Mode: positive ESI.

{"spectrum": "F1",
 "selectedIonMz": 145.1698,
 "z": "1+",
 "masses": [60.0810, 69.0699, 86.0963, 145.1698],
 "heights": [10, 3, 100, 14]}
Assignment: Ion formula C8H21N2+; adduct and structure open. Estimated probability 1.00. Eluted at 1.4 min.
Ranked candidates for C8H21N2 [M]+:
- C[N+](C)(C)CCCCCN, p=39%
- not listed, p=61%
Peaks:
- 145.1698 = precursor
- 86.0963 = C5H12N+ loss of C3H9N
- 60.0810 = C3H10N+ loss of C5H11N

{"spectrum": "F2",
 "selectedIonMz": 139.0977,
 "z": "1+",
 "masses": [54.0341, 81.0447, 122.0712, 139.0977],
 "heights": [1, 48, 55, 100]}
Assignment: Ion formula C6H11N4+; adduct and structure open. Class: Diazines. Estimated probability 1.00. Eluted at 1.4 min.
Peaks:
- 139.0977 = precursor
- 122.0712 = C6H8N3+ loss of NH3
- 81.0447 = C4H5N2+ loss of C2H6N2

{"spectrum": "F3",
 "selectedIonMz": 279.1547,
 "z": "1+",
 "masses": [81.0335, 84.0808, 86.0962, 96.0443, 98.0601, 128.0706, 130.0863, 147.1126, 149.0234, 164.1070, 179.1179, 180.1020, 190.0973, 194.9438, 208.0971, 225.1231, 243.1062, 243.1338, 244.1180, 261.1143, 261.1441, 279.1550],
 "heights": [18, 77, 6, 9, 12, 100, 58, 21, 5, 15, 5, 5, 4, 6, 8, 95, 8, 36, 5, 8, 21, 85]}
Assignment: Level 3: related to the [M+H]+ ion of fructosyl-lysine, NC(CCCCNCC(=O)C(O)C(O)C(O)CO)C(=O)O, with -CH2O (-30.0106 Da). 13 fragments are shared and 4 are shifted. Ion C11H23N2O6+, neutral C11H22N2O6. Treat the relationship as a lead only. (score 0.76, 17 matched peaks). Eluted at 1.5 min.
Peaks:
- 279.1550 = precursor
- 261.1441 = C11H21N2O5+ loss of H2O
- 243.1338 = C11H19N2O4+ loss of 2 H2O
- 225.1231 = C11H17N2O3+ loss of 3 H2O
- 208.0971 = C11H14NO3+ loss of H9NO3
- 180.1020 = C10H14NO2+ loss of CH9NO4
- 179.1179 = C10H15N2O+
- 164.1070 = C10H14NO+
- 147.1126 = C6H15N2O2+
- 130.0863 = C6H12NO2+
- 128.0706 = C6H10NO2+
- 98.0601 = C5H8NO+
- 96.0443 = C5H6NO+
- 86.0962 = C5H12N+
- 84.0808 = C5H10N+
- 81.0335 = C5H5O+

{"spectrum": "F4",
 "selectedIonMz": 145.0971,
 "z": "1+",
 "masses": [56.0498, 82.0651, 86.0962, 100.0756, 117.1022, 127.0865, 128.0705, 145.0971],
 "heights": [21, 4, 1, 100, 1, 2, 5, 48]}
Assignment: Ion formula C6H13N2O2+; adduct and structure open. Estimated probability 1.00. Eluted at 1.5 min.
Peaks:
- 145.0971 = precursor
- 128.0705 = C6H10NO2+ loss of NH3
- 100.0756 = C5H10NO+ loss of CH3NO
- 56.0498 = C3H6N+ loss of C3H7NO2

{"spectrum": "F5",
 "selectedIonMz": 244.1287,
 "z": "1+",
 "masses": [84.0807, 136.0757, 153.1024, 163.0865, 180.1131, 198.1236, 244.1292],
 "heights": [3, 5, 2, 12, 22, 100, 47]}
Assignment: Ion formula C10H18N3O4+; adduct and structure open. Class: Carboxylic acids and derivatives. Estimated probability 0.99. Eluted at 1.5 min.
Peaks:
- 244.1292 = precursor
- 198.1236 = C9H16N3O2+ loss of CH2O2
- 180.1131 = C9H14N3O+ loss of CH2O2 + H2O
- 163.0865 = C9H11N2O+ loss of CH7NO3
- 136.0757 = C8H10NO+

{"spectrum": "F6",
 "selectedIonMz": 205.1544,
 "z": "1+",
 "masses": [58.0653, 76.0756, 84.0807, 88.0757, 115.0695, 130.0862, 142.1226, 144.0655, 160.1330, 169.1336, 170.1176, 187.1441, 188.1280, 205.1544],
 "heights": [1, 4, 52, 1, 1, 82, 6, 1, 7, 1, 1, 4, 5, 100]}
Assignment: Ion formula C9H21N2O3+; adduct and structure open. Estimated probability 1.00. Eluted at 1.5 min.
Peaks:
- 205.1544 = precursor
- 188.1280 = C9H18NO3+ loss of NH3
- 187.1441 = C9H19N2O2+ loss of H2O
- 160.1330 = C8H18NO2+ loss of CH3NO
- 142.1226 = C8H16NO+ loss of CH5NO2
- 130.0862 = C6H12NO2+ loss of C3H9NO
- 84.0807 = C5H10N+
- 76.0756 = C3H10NO+

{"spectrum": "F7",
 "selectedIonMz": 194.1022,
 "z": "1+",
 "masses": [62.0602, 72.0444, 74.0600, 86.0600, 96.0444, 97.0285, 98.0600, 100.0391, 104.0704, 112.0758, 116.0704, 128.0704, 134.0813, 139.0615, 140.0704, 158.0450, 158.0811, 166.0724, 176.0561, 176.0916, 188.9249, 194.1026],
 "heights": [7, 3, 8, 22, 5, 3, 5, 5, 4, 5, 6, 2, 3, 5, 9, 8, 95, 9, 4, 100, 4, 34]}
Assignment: C7H16NO5+; most likely C7H15NO5 as [M+H]+. No structure assigned. Estimated probability 0.97. Eluted at 1.5 min.
Ranked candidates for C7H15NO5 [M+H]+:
- 5-(ethylamino)oxane-2,3,4,6-tetrol, CCNC1C(O)OC(O)C(O)C1O, p=5%
- 2-(ethylaminooxy)-3,4,5-trihydroxypentanal, CCNOC(C=O)C(O)C(O)CO, p=4%
- N-Methylglucosamine, CNC(C=O)C(O)C(O)C(O)CO, p=3%
- not listed, p=88%
Peaks:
- 194.1026 = precursor
- 176.0916 = C7H14NO4+ loss of H2O
- 158.0811 = C7H12NO3+ loss of 2 H2O
- 140.0704 = C7H10NO2+ loss of 3 H2O
- 116.0704 = C5H10NO2+ loss of C2H6O3
- 112.0758 = C6H10NO+ loss of CH6O4
- 104.0704 = C4H10NO2+ loss of C3H6O3
- 100.0391 = C4H6NO2+ loss of C3H10O3
- 98.0600 = C5H8NO+ loss of C2H8O4
- 96.0444 = C5H6NO+ loss of C2H10O4
- 86.0600 = C4H8NO+
- 74.0600 = C3H8NO+
- 62.0602 = C2H8NO+

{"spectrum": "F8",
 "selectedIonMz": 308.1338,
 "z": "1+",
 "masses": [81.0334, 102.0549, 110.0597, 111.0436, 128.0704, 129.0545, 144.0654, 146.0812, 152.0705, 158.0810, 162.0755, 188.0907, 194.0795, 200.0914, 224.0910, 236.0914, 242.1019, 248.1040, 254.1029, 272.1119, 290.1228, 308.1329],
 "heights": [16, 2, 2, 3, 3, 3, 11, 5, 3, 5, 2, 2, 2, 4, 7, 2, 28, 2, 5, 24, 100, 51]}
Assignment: Ion formula C12H22NO8+; adduct and structure open. Class: Organooxygen compounds. Estimated probability 1.00. Eluted at 1.5 min.
Peaks:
- 308.1329 = precursor
- 290.1228 = C12H20NO7+ loss of H2O
- 272.1119 = C12H18NO6+ loss of 2 H2O
- 254.1029 = C12H16NO5+ loss of 3 H2O
- 242.1019 = C11H16NO5+ loss of CH6O3
- 224.0910 = C11H14NO4+ loss of CH8O4
- 158.0810 = C7H12NO3+
- 146.0812 = C6H12NO3+
- 144.0654 = C6H10NO3+
- 81.0334 = C5H5O+

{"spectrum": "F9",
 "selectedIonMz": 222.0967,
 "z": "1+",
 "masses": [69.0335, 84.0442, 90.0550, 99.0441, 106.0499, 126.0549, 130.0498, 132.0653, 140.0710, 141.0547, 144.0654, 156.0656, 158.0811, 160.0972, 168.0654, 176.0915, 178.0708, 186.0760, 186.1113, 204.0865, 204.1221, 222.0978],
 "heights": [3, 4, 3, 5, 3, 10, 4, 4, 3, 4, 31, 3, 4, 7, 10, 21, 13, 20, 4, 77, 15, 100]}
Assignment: C8H16NO6+; most likely C8H15NO6 as [M+H]+. No structure assigned. Estimated probability 0.84. Eluted at 1.5 min.
Peaks:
- 222.0978 = precursor
- 204.0865 = C8H14NO5+ loss of H2O
- 186.0760 = C8H12NO4+ loss of 2 H2O
- 178.0708 = C6H12NO5+ loss of C2H4O
- 176.0915 = C7H14NO4+ loss of CH2O2
- 168.0654 = C8H10NO3+ loss of 3 H2O
- 160.0972 = C7H14NO3+ loss of CH2O3
- 158.0811 = C7H12NO3+ loss of CH2O2 + H2O
- 144.0654 = C6H10NO3+ loss of C2H6O3
- 141.0547 = C7H9O3+ loss of CH7NO3
- 132.0653 = C5H10NO3+ loss of C3H6O3
- 130.0498 = C5H8NO3+ loss of C3H8O3
- 126.0549 = C6H8NO2+ loss of C2H8O4
- 99.0441 = C5H7O2+
- 90.0550 = C3H8NO2+
- 84.0442 = C4H6NO+
- 69.0335 = C4H5O+

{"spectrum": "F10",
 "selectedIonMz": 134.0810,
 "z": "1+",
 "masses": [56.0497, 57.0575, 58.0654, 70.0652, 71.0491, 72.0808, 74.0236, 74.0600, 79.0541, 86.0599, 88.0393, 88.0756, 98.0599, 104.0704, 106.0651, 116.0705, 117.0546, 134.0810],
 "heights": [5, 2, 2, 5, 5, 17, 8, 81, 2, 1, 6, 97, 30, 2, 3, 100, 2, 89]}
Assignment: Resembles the [M+H]+ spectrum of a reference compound (CCCNC(C(=O)O)C(C)O, m/z 162.1125); the precursor differs by -C2H4. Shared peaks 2, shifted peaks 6. So [M+H]+ of C5H11NO3. The scaffold is a hypothesis. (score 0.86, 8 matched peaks). Eluted at 1.6 min.
Peaks:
- 134.0810 = precursor
- 116.0705 = C5H10NO2+ loss of H2O
- 98.0599 = C5H8NO+ loss of 2 H2O
- 88.0756 = C4H10NO+ loss of CH2O2
- 88.0393 = C3H6NO2+ loss of C2H6O
- 74.0600 = C3H8NO+ loss of C2H4O2
- 74.0236 = C2H4NO2+ loss of C3H8O
- 72.0808 = C4H10N+ loss of CH2O3
- 70.0652 = C4H8N+ loss of CH2O2 + H2O
- 56.0497 = C3H6N+ loss of C2H6O3

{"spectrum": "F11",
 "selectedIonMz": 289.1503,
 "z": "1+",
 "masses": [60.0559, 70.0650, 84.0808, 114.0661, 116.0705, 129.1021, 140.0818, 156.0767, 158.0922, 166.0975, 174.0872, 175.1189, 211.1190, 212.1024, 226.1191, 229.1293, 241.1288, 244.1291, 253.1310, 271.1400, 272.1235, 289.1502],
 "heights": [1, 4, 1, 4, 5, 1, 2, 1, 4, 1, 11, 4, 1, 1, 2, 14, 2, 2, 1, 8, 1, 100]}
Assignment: Ion formula C11H21N4O5+; adduct and structure open. This ion alone may not settle the call. Estimated probability 0.93. Eluted at 1.6 min.
Peaks:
- 289.1502 = precursor
- 272.1235 = C11H18N3O5+ loss of NH3
- 271.1400 = C11H19N4O4+ loss of H2O
- 244.1291 = C10H18N3O4+ loss of CH3NO
- 241.1288 = C10H17N4O3+ loss of CH4O2
- 229.1293 = C9H17N4O3+ loss of C2H4O2
- 226.1191 = C10H16N3O3+ loss of CH5NO2
- 212.1024 = C9H14N3O3+ loss of C2H7NO2
- 211.1190 = C9H15N4O2+ loss of C2H6O3
- 175.1189 = C6H15N4O2+
- 174.0872 = C6H12N3O3+
- 166.0975 = C8H12N3O+
- 158.0922 = C6H12N3O2+
- 156.0767 = C6H10N3O2+
- 140.0818 = C6H10N3O+
- 129.1021 = C6H13N2O+
- 116.0705 = C5H10NO2+
- 114.0661 = C4H8N3O+
- 84.0808 = C5H10N+
- 70.0650 = C4H8N+

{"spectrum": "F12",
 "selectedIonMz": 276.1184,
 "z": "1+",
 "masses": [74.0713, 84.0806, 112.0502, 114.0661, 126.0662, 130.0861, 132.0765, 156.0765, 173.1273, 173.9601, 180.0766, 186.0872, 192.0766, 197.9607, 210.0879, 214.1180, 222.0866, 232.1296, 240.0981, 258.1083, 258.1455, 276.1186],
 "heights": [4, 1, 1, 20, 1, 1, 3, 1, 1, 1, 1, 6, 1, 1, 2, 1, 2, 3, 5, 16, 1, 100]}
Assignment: Ion formula C10H18N3O6+; adduct and structure open. Estimated probability 0.99. Eluted at 1.6 min.
Peaks:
- 276.1186 = precursor
- 258.1083 = C10H16N3O5+ loss of H2O
- 240.0981 = C10H14N3O4+ loss of 2 H2O
- 232.1296 = C9H18N3O4+ loss of CO2
- 222.0866 = C10H12N3O3+ loss of 3 H2O
- 210.0879 = C9H12N3O3+ loss of CH6O3
- 192.0766 = C9H10N3O2+ loss of CH8O4
- 186.0872 = C7H12N3O3+ loss of C3H6O3
- 156.0765 = C6H10N3O2+
- 132.0765 = C4H10N3O2+
- 130.0861 = C6H12NO2+
- 126.0662 = C5H8N3O+
- 114.0661 = C4H8N3O+
- 84.0806 = C5H10N+

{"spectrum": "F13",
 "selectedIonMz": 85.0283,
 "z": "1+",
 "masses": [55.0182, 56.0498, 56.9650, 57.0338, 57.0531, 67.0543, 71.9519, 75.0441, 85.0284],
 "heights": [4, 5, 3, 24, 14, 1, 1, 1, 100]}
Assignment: Ion formula C4H5O2+; adduct and structure open. Estimated probability 0.98. Eluted at 1.6 min.
Ranked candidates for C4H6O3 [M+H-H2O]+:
- Succinic acid semialdehyde, O=CCCC(=O)O, p=10%
- not listed, p=90%
Peaks:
- 85.0284 = precursor
- 57.0338 = C3H5O+ loss of CO
- 55.0182 = C3H3O+ loss of CH2O

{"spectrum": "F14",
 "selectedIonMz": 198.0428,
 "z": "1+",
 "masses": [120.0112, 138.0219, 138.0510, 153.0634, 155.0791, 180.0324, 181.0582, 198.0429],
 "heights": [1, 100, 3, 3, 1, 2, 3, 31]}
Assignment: Ion formula C5H12NO5S+; adduct and structure open. Estimated probability 0.93. Eluted at 1.6 min.
Peaks:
- 198.0429 = precursor
- 138.0219 = C3H8NO3S+ loss of C2H4O2

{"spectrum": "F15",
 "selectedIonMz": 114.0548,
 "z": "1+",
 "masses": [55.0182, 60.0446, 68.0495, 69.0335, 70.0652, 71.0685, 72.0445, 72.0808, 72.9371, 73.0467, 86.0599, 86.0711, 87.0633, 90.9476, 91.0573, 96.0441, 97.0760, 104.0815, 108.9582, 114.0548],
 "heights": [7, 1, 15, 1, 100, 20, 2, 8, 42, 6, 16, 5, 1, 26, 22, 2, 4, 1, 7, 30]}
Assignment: Ion formula C5H8NO2+; adduct and structure open. Estimated probability 1.00. Eluted at 1.6 min.
Ranked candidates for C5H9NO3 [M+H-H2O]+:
- 5-aminolevulinic acid, NCC(=O)CCC(=O)O, p=7%
- Glutamate-1-semialdehyde, NC(C=O)CCC(=O)O, p=3%
- not listed, p=90%
Peaks:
- 114.0548 = precursor
- 86.0599 = C4H8NO+ loss of CO
- 70.0652 = C4H8N+ loss of CO2
- 68.0495 = C4H6N+ loss of CH2O2
- 55.0182 = C3H3O+ loss of C2H5NO

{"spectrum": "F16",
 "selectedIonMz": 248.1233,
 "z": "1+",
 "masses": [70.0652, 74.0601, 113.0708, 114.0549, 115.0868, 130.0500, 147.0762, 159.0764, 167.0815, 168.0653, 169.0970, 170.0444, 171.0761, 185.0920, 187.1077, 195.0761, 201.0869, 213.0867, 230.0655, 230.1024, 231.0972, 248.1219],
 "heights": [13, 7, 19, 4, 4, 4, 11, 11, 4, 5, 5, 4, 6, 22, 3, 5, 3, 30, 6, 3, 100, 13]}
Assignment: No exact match. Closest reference: a known compound, CC(NC(CCCNC(N)=O)C(=O)O)C(O)O ([M+H]+ 250.1397), shifted by -2.0157 (-H2). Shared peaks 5, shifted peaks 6. Ion C9H18N3O5+, neutral C9H17N3O5. Treat the relationship as a lead only. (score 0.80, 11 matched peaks). Eluted at 1.7 min.
Peaks:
- 248.1219 = precursor
- 231.0972 = C9H15N2O5+ loss of NH3
- 213.0867 = C9H13N2O4+ loss of H2O + NH3
- 187.1077 = C8H15N2O3+ loss of CH3NO2
- 185.0920 = C8H13N2O3+ loss of CH5NO2
- 171.0761 = C7H11N2O3+ loss of C2H7NO2
- 169.0970 = C8H13N2O2+ loss of CH5NO3
- 167.0815 = C8H11N2O2+ loss of CH7NO3
- 159.0764 = C6H11N2O3+ loss of C3H7NO2
- 114.0549 = C5H8NO2+
- 113.0708 = C5H9N2O+
- 74.0601 = C3H8NO+
- 70.0652 = C4H8N+

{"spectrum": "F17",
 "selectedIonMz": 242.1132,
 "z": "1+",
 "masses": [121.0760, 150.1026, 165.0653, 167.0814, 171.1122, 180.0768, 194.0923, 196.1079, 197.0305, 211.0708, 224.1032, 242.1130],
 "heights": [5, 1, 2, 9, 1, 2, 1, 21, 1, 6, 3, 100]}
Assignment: C10H16N3O4+; most likely C10H15N3O4 as [M+H]+. No structure assigned. Estimated probability 0.99. Eluted at 1.7 min.
Peaks:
- 242.1130 = precursor
- 224.1032 = C10H14N3O3+ loss of H2O
- 211.0708 = C9H11N2O4+ loss of CH5N
- 196.1079 = C9H14N3O2+ loss of CH2O2
- 194.0923 = C9H12N3O2+ loss of CH4O2
- 180.0768 = C8H10N3O2+ loss of C2H6O2
- 167.0814 = C8H11N2O2+ loss of C2H5NO2
- 165.0653 = C8H9N2O2+ loss of C2H7NO2
- 121.0760 = C7H9N2+

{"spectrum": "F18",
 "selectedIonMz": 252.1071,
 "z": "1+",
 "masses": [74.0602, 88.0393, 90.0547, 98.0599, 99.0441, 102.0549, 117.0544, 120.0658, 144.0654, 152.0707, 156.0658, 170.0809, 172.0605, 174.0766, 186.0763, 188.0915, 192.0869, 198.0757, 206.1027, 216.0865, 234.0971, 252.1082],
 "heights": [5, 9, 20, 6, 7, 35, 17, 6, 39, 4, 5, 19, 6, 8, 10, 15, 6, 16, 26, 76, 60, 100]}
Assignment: C9H18NO7+; most likely C9H17NO7 as [M+H]+. No structure assigned. Estimated probability 0.96. Eluted at 1.7 min.
Ranked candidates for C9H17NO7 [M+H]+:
- CC(O)C(O)C(O)C(=O)NC(C)(CO)C(=O)O, p=5%
- CC(O)C(NC(C=O)C(O)C(O)CO)C(=O)O (in silico), p=5%
- not listed, p=90%
Peaks:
- 252.1082 = precursor
- 234.0971 = C9H16NO6+ loss of H2O
- 216.0865 = C9H14NO5+ loss of 2 H2O
- 206.1027 = C8H16NO5+ loss of CH2O2
- 198.0757 = C9H12NO4+ loss of 3 H2O
- 192.0869 = C7H14NO5+ loss of C2H4O2
- 188.0915 = C8H14NO4+ loss of CH2O2 + H2O
- 186.0763 = C8H12NO4+ loss of CH6O3
- 174.0766 = C7H12NO4+ loss of C2H6O3
- 172.0605 = C7H10NO4+ loss of C2H8O3
- 170.0809 = C8H12NO3+ loss of CH6O4
- 156.0658 = C7H10NO3+ loss of C2H8O4
- 152.0707 = C8H10NO2+
- 144.0654 = C6H10NO3+
- 120.0658 = C4H10NO3+
- 117.0544 = C5H9O3+
- 102.0549 = C4H8NO2+
- 99.0441 = C5H7O2+
- 98.0599 = C5H8NO+
- 90.0547 = C3H8NO2+
- 88.0393 = C3H6NO2+
- 74.0602 = C3H8NO+

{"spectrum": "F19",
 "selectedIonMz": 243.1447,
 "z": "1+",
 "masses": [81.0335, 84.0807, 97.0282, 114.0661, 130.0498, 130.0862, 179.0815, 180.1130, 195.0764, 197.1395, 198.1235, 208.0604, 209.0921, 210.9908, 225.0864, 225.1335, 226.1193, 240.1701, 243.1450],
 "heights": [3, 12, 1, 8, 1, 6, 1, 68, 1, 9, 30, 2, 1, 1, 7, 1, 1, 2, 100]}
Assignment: C10H19N4O3+; most likely C10H18N4O3 as [M+H]+. No structure assigned. Class: Carboxylic acids and derivatives. Estimated probability 0.97. Eluted at 1.7 min.
Ranked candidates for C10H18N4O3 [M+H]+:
- CC1NC(=NCCCCC(N)C(=O)O)NC1=O (in silico), p=11%
- CC1N=C(N)N(CCCCC(N)C(=O)O)C1=O (in silico), p=3%
- not listed, p=86%
Peaks:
- 243.1450 = precursor
- 198.1235 = C9H16N3O2+ loss of CH3NO
- 197.1395 = C9H17N4O+ loss of CH2O2
- 180.1130 = C9H14N3O+ loss of CH5NO2
- 130.0862 = C6H12NO2+
- 114.0661 = C4H8N3O+
- 84.0807 = C5H10N+

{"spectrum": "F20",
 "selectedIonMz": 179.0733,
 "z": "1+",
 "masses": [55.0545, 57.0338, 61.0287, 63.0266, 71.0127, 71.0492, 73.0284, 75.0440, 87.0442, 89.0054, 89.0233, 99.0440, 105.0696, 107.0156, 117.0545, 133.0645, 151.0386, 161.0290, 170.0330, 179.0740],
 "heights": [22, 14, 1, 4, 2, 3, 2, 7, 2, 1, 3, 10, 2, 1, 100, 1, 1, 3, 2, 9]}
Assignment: Level 2: C7H14O3S | [M+H]+ | C[S+](C)CCC(O)CC(=O)[O-]. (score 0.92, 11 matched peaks). Eluted at 1.7 min.
Peaks:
- 179.0740 = precursor
- 117.0545 = C5H9O3+ loss of C2H6S
- 99.0440 = C5H7O2+ loss of C2H8OS
- 89.0233 = C3H5O3+ loss of C4H10S
- 87.0442 = C4H7O2+ loss of C3H8OS
- 75.0440 = C3H7O2+
- 71.0492 = C4H7O+
- 71.0127 = C3H3O2+
- 63.0266 = C2H7S+
- 61.0287 = C2H5O2+
- 57.0338 = C3H5O+
- 55.0545 = C4H7+

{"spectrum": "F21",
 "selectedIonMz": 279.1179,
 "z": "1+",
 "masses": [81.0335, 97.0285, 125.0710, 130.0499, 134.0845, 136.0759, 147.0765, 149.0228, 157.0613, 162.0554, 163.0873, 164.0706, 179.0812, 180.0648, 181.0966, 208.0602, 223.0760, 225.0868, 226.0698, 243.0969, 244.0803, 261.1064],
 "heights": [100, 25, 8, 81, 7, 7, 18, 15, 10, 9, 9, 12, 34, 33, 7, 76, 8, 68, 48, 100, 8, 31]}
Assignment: C10H19N2O7+; most likely C10H18N2O7 as [M+H]+. No structure assigned. Class: Carboxylic acids and derivatives. Estimated probability 0.94. Eluted at 1.7 min.
Peaks:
- 243.0969 = C10H15N2O5+ loss of 2 H2O
- 225.0868 = C10H13N2O4+ loss of 3 H2O
- 208.0602 = C10H10NO4+ loss of H9NO3
- 181.0966 = C9H13N2O2+ loss of CH6O5
- 180.0648 = C9H10NO3+ loss of CH9NO4
- 179.0812 = C9H11N2O2+
- 164.0706 = C9H10NO2+
- 163.0873 = C9H11N2O+
- 162.0554 = C9H8NO2+
- 157.0613 = C6H9N2O3+
- 149.0228 = C8H5O3+
- 147.0765 = C5H11N2O3+
- 136.0759 = C8H10NO+
- 130.0499 = C5H8NO3+
- 125.0710 = C6H9N2O+
- 97.0285 = C5H5O2+
- 81.0335 = C5H5O+

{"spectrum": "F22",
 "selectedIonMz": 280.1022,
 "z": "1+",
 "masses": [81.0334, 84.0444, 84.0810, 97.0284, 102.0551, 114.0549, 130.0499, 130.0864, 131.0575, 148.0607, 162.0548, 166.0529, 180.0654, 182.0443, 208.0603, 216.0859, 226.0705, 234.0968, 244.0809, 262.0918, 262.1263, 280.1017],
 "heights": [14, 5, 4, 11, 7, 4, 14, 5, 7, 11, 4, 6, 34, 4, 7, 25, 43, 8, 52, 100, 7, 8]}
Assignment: C10H18NO8+; most likely C10H17NO8 as [M+H]+. No structure assigned. Class: Carboxylic acids and derivatives. Estimated probability 0.96. Eluted at 1.7 min.
Ranked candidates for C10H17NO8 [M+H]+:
- O=C(O)CCC(NCC1(O)OCC(O)C1O)C(=O)O (in silico), p=7%
- O=C(O)CCC(NCC(=O)C(O)C(O)CO)C(=O)O (in silico), p=4%
- NC(CCC(=O)O)C(=O)OCC1OC(O)C(O)C1O, p=4%
- not listed, p=85%
Peaks:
- 280.1017 = precursor
- 262.0918 = C10H16NO7+ loss of H2O
- 244.0809 = C10H14NO6+ loss of 2 H2O
- 234.0968 = C9H16NO6+ loss of CH2O2
- 226.0705 = C10H12NO5+ loss of 3 H2O
- 216.0859 = C9H14NO5+ loss of CH2O2 + H2O
- 208.0603 = C10H10NO4+ loss of H8O4
- 180.0654 = C9H10NO3+
- 162.0548 = C9H8NO2+
- 148.0607 = C5H10NO4+
- 130.0864 = C6H12NO2+
- 130.0499 = C5H8NO3+
- 114.0549 = C5H8NO2+
- 102.0551 = C4H8NO2+
- 97.0284 = C5H5O2+
- 84.0810 = C5H10N+
- 84.0444 = C4H6NO+
- 81.0334 = C5H5O+

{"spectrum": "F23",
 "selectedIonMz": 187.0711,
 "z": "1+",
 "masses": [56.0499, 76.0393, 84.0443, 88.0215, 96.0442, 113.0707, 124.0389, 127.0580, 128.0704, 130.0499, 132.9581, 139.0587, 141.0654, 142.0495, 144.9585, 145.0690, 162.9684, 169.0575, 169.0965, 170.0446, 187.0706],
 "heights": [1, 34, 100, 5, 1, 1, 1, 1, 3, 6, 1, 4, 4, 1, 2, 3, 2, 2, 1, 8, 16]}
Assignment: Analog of Glutamylglycine (NC(CCC(=O)NCC(=O)O)C(=O)O); mass difference -18.0106, -H2O. 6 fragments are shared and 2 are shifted. That gives C7H11N2O4+. The scaffold is a hypothesis. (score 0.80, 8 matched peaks). Eluted at 1.7 min.
Peaks:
- 187.0706 = precursor
- 170.0446 = C7H8NO4+ loss of NH3
- 142.0495 = C6H8NO3+ loss of CH3NO
- 141.0654 = C6H9N2O2+ loss of CH2O2
- 130.0499 = C5H8NO3+ loss of C2H3NO
- 124.0389 = C6H6NO2+ loss of CH5NO2
- 96.0442 = C5H6NO+ loss of C2H5NO3
- 84.0443 = C4H6NO+
- 76.0393 = C2H6NO2+
- 56.0499 = C3H6N+

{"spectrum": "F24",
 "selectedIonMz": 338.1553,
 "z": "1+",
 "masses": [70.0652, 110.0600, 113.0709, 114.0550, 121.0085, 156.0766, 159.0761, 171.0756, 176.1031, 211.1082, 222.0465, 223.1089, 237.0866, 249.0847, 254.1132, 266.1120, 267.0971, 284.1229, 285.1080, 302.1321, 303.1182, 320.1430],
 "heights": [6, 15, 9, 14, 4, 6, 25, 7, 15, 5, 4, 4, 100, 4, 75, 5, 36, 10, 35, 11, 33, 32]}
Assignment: C12H24N3O8+; most likely C12H23N3O8 as [M+H]+. No structure assigned. Estimated probability 0.99. Eluted at 1.8 min.
Ranked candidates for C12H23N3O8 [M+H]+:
- NC(=O)NCCCC(NCC(=O)C(O)C(O)C(O)CO)C(=O)O (in silico), p=12%
- NC(=O)NCCCC(NCC1(O)OC(CO)C(O)C1O)C(=O)O (in silico), p=3%
- not listed, p=85%
Peaks:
- 303.1182 = C12H19N2O7+ loss of H2O + NH3
- 285.1080 = C12H17N2O6+ loss of 2 H2O + NH3
- 284.1229 = C12H18N3O5+ loss of 3 H2O
- 267.0971 = C12H15N2O5+ loss of H9NO3
- 254.1132 = C11H16N3O4+ loss of CH8O4
- 237.0866 = C11H13N2O4+
- 211.1082 = C10H15N2O3+
- 176.1031 = C6H14N3O3+
- 171.0756 = C7H11N2O3+
- 159.0761 = C6H11N2O3+
- 156.0766 = C6H10N3O2+
- 114.0550 = C5H8NO2+
- 113.0709 = C5H9N2O+
- 110.0600 = C6H8NO+
- 70.0652 = C4H8N+

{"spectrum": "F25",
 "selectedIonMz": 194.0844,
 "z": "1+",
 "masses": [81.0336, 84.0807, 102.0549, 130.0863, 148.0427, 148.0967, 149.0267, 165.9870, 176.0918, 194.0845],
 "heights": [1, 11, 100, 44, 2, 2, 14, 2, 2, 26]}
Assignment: C7H16NO3S+; most likely C7H15NO3S as [M+H]+. No structure assigned. Estimated probability 0.97. Eluted at 1.8 min.
Ranked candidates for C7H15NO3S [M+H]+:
- CCNC(CCS(C)=O)C(=O)O (in silico), p=19%
- not listed, p=81%
Peaks:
- 194.0845 = precursor
- 149.0267 = C5H9O3S+ loss of C2H7N
- 130.0863 = C6H12NO2+ loss of CH4OS
- 102.0549 = C4H8NO2+ loss of C3H8OS
- 84.0807 = C5H10N+

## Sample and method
Organism or sample type: Homo sapiens
Run details: method: LC-MS/MS positive, data-dependent MS2 setting IE0; treatment: omnivore diet; material: stool; extract: wet
Study: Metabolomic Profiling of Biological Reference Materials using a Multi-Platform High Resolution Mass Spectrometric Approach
Keywords: Metabolomics, Biofluid
